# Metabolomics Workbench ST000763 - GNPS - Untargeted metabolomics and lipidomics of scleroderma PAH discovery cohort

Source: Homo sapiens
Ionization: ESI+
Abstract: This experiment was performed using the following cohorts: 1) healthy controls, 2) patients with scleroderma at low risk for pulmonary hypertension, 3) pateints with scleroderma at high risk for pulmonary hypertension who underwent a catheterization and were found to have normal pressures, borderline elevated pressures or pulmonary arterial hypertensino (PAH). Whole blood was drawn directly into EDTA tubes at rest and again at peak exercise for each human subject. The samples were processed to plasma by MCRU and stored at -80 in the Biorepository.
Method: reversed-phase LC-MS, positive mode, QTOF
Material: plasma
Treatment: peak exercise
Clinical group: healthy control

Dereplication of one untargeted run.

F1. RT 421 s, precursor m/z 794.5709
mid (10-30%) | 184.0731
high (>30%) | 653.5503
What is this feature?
Ion formula C45H81NO8P+; adduct and structure open.

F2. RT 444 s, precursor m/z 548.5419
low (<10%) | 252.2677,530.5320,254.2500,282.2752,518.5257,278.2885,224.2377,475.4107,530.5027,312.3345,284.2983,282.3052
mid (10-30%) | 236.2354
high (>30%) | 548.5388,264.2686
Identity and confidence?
Assigned ions: 530.5320 C36H68NO+, 264.2686 C18H34N+, 252.2677 C17H34N+, 224.2377 C15H30N+. Level 4: C36H70NO2+.

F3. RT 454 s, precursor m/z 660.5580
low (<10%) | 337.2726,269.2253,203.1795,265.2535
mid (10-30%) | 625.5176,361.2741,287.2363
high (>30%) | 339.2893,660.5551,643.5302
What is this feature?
Ion formula C39H75NNaO5+; adduct and structure open. This ion alone may not settle the call.

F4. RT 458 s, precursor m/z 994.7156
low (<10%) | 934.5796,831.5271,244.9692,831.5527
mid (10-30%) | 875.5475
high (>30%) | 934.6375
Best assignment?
Lipid Hex2Cer 42:2;O2 (C54H101NO13, [M+Na]+); chains and positions are not fixed. This ion alone may not settle the call.

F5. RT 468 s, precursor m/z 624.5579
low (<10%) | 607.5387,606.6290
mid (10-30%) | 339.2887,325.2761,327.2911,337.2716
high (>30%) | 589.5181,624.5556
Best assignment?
Fragment formulas: 589.5181 C38H69O4+, 339.2887 C21H39O3+. Ion formula C38H74NO5+; adduct and structure open. Class: Glycerolipids.
